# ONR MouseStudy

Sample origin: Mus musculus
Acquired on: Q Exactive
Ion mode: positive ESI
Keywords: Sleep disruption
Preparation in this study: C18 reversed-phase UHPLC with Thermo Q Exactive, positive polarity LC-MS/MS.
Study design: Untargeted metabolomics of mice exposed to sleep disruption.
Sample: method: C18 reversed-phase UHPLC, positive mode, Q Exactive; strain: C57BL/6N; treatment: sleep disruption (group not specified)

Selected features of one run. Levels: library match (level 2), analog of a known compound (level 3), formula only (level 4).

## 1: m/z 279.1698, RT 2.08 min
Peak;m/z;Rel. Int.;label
1;69.0703;43;C5H9+
2;72.0810;143;C4H10N+
3;84.0809;25;
4;86.0965;1000;C5H12N+
5;87.0998;53;
6;113.1072;30;
7;114.0913;423;C6H12NO+
8;115.0949;27;
9;120.0808;53;C8H10N+
10;121.0647;71;C8H9O+
11;131.1178;446;C6H15N2O+
12;132.1214;26;
13;149.0235;22;
14;149.0597;41;C9H9O2+
15;166.0860;56;C9H12NO2+
16;220.1331;116;C13H18NO2+
17;237.1595;45;C13H21N2O2+
18;279.1700;202;C15H23N2O3+ (precursor)
Likely formula C15H22N2O3 ([M+H]+, ion C15H23N2O3+). Likely class: Phenols. Estimated probability 0.97.
Structure candidates for C15H22N2O3 [M+H]+, most likely first: CC(=O)NCCCCNC(=O)CCc1ccccc1O (in silico) (13%) | CC(=O)NCCCCNC(=O)CCc1ccc(O)cc1 (in silico) (3%) | none of these (84%)

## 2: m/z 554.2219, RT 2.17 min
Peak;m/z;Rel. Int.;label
1;55.0184;39;
2;70.0654;53;
3;84.0808;44;
4;100.0756;220;
5;119.0490;46;C8H7O+
6;137.0594;136;C8H9O2+
7;140.0682;39;
8;147.0439;248;C9H7O2+
9;161.0598;236;C10H9O2+
10;162.0672;82;
11;171.1494;37;
12;175.0755;40;C11H11O2+
13;177.0544;43;C10H9O3+
14;179.0702;1000;C10H11O3+
15;180.0733;107;
16;203.0701;92;C12H11O3+
17;307.0958;62;
18;309.1109;35;
19;327.1226;76;C19H19O5+
20;339.1218;55;
21;357.1328;136;C20H21O6+
22;358.1373;41;
Composition C26H36NO12+; not identified further. Estimated probability 1.00.

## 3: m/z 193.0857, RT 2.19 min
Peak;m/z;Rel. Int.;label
1;58.0655;37;
2;103.0540;23;C8H7+
3;105.0698;429;C8H9+
4;106.0731;39;
5;115.0542;65;C9H7+
6;133.0647;593;C9H9O+
7;133.1009;37;
8;134.0680;65;
9;135.0439;117;C8H7O2+
10;143.0603;40;
11;146.0598;24;
12;161.0596;1000;C10H9O2+
13;162.0630;126;
14;193.0856;106;C11H13O3+ (precursor)
Putatively Sinapyl alcohol (C11H14O4, [M+H-H2O]+): COc1cc(C=CCO)cc(OC)c1O. Compound class: Benzenoids > Phenols.

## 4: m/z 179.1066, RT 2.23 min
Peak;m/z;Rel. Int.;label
1;58.0656;81;
2;91.0542;232;C7H7+
3;105.0698;55;C8H9+
4;117.0698;53;C9H9+
5;119.0491;175;C8H7O+
6;119.0854;1000;C9H11+
7;120.0523;21;
8;120.0887;102;
9;133.1010;278;C10H13+
10;134.1044;34;
11;137.0959;125;C9H13O+
12;161.0960;129;C11H13O+
13;179.1065;181;C11H15O2+ (precursor)
Composition C11H15O2+; not identified further. Estimated probability 1.00.

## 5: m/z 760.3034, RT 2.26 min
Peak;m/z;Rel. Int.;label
1;81.0337;39;C5H5O+
2;85.0285;33;C4H5O2+
3;145.0649;61;C10H9O+
4;167.0701;201;C9H11O3+
5;173.0597;447;C11H9O2+
6;174.0627;42;
7;190.0622;142;C11H10O3+•
8;203.0699;54;C12H11O3+
9;205.0858;1000;C12H13O3+
10;206.0891;112;
11;217.0859;291;C13H13O3+
12;218.0893;38;
13;219.1011;32;C13H15O3+
14;235.0964;227;C13H15O4+
15;236.0994;31;
16;247.0967;65;C14H15O4+
17;265.1066;316;C14H17O5+
18;266.1103;38;
19;330.1096;50;
20;383.1507;61;C22H23O6+
21;401.1605;71;C22H25O7+
22;447.3456;37;
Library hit: Eleutheroside E; C34H46O18; [M+NH4]+; C1(O)C(O)C(CO)OC(Oc2c(OC)cc(C3OCC4C(c5cc(OC)c(OC6OC(CO)C(O)C(O)C6O)c(OC)c5)OCC34)cc2OC)C1O. Isomers are not excluded. Compound class: Lignans, neolignans and related compounds > Lignan glycosides.

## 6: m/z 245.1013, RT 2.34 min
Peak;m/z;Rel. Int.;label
1;79.0544;93;C6H7+
2;84.0808;89;
3;95.0489;188;C6H7O+
4;109.0283;120;C6H5O2+
5;121.1011;424;C9H13+
6;123.0440;284;C7H7O2+
7;127.0389;91;C6H7O3+
8;135.1168;108;
9;139.1119;147;C9H15O+
10;141.0546;678;C7H9O3+
11;153.0551;141;C8H9O3+
12;155.0703;340;C8H11O3+
13;163.1120;187;
14;171.0653;415;C8H11O4+
15;181.1229;126;
16;185.0810;236;C9H13O4+
17;195.0650;1000;C10H11O4+
18;196.0680;121;
19;213.0755;642;C10H13O5+
20;214.0791;95;
21;227.0915;334;C11H15O5+
22;227.1269;164;
Likely formula C11H16O6 ([M+H]+, ion C11H17O6+). Estimated probability 0.89.

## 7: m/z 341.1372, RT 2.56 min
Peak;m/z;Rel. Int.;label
1;137.0596;1000;C8H9O2+
2;138.0629;86;
3;151.0750;20;
4;157.0647;21;
5;165.0538;23;
6;187.0753;54;C12H11O2+
7;189.0910;40;
8;203.0858;20;
9;217.0854;25;
10;231.0804;46;C17H11O+
11;248.0813;20;
12;259.0755;25;
13;263.1062;104;C18H15O2+
14;276.0775;26;
15;279.1014;24;
16;291.1009;232;C19H15O3+
17;292.1050;57;
18;309.1112;24;
19;311.1270;26;
20;323.1269;126;C20H19O4+
21;324.1289;26;
22;341.1406;120;C20H21O5+ (precursor)
Composition C20H21O5+; not identified further. Estimated probability 1.00.

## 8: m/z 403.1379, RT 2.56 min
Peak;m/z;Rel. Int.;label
1;55.0183;417;C3H3O+
2;131.0491;194;C9H7O+
3;137.0596;1000;C8H9O2+
4;138.0630;97;
5;145.0647;99;C10H9O+
6;151.0389;145;C8H7O3+
7;159.0443;66;C10H7O2+
8;163.0752;90;C10H11O2+
9;167.0702;290;C9H11O3+
10;173.0596;143;C11H9O2+
11;177.0545;160;C10H9O3+
12;181.0494;562;C9H9O4+
13;191.0701;293;C11H11O3+
14;207.0652;100;C11H11O4+
15;209.0806;118;C11H13O4+
16;219.0652;156;C12H11O4+
17;223.0960;113;C12H15O4+
18;233.0806;116;C13H13O4+
19;251.0910;366;C13H15O5+
20;289.1063;127;C16H17O5+
21;373.1279;65;C20H21O7+
22;403.1370;413;C21H23O8+ (precursor)
Likely formula C21H22O8 ([M+H]+, ion C21H23O8+). Estimated probability 0.92.

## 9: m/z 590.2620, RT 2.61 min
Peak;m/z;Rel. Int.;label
1;72.0810;62;
2;86.0965;185;
3;131.0490;127;C9H7O+
4;137.0596;1000;C8H9O2+
5;138.0632;65;
6;147.0439;75;C9H7O2+
7;151.0389;101;C8H7O3+
8;153.0544;57;C8H9O3+
9;161.0598;149;C10H9O2+
10;163.0754;62;C10H11O2+
11;175.0756;69;C11H11O2+
12;187.0754;202;C12H11O2+
13;189.0908;71;C12H13O2+
14;199.0739;78;C13H11O2+
15;217.0856;59;C13H13O3+
16;321.1110;66;C20H17O4+
17;323.1265;62;C20H19O4+
18;335.1280;124;C21H19O4+
19;347.1273;154;
20;365.1384;141;C22H21O5+
21;501.1897;53;C30H29O7+
22;519.2020;104;C30H31O8+
Likely formula C30H36O11 ([M+NH4]+, ion C30H40NO11+). Estimated probability 0.97.

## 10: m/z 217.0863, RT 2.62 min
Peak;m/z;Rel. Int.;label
1;56.9652;26;
2;72.0809;31;
3;91.0540;21;
4;128.0619;22;
5;129.0698;518;C10H9+
6;130.0732;23;
7;133.1010;25;
8;134.1043;64;
9;152.1147;33;
10;157.0262;20;
11;157.0649;830;C11H9O+
12;158.0684;109;
13;174.0677;182;C11H10O2+•
14;175.0742;52;C11H11O2+
15;185.0597;57;C12H9O2+
16;187.0745;145;C12H11O2+
17;189.0909;1000;C12H13O2+
18;190.0947;131;
19;194.9425;31;
20;200.1288;26;
21;217.0858;203;C13H13O3+ (precursor)
Level 3: related to the [M+H]+ ion of 2-Methoxy-1-naphthaldehyde, COc1ccc2ccccc2c1C=O, with +CH2O (+30.0106 Da). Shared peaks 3, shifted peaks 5. Formula C13H12O3, [M+H]+. The scaffold is a hypothesis.

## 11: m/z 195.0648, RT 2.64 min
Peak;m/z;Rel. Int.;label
1;55.0548;98;C4H7+
2;58.0656;292;
3;79.0545;142;C6H7+
4;81.0699;108;C6H9+
5;93.0698;192;C7H9+
6;95.0491;76;C6H7O+
7;107.0491;352;C7H7O+
8;109.0648;112;C7H9O+
9;113.9638;156;
10;121.0651;85;C8H9O+
11;123.0074;75;
12;125.0597;594;C7H9O2+
13;131.9740;74;
14;135.0440;1000;C8H7O2+
15;136.0475;103;
16;145.0282;164;C9H5O2+
17;149.0598;158;C9H9O2+
18;150.0910;92;
19;153.0547;907;C8H9O3+
20;154.0577;92;
21;177.0546;375;C10H9O3+
22;195.0652;580;C10H11O4+ (precursor)
Composition C10H11O4+; not identified further. Estimated probability 0.91.

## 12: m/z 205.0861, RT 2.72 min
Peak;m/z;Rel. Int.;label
1;56.9651;78;
2;60.0448;100;
3;81.0336;72;C5H5O+
4;84.0444;79;
5;107.0491;336;C7H7O+
6;117.0698;167;C9H9+
7;126.0550;148;
8;131.0856;30;
9;137.0596;111;C8H9O2+
10;139.9819;99;
11;145.0648;1000;C10H9O+
12;146.0683;73;
13;147.0801;81;C10H11O+
14;159.0802;101;C11H11O+
15;159.1167;82;
16;161.0589;97;C10H9O2+
17;173.0600;152;C11H9O2+
18;175.0753;146;C11H11O2+
19;177.0909;124;C11H13O2+
20;187.0757;213;C12H11O2+
21;189.1120;131;
22;205.0859;365;C12H13O3+ (precursor)
Composition C12H13O3+; not identified further. Estimated probability 0.98.
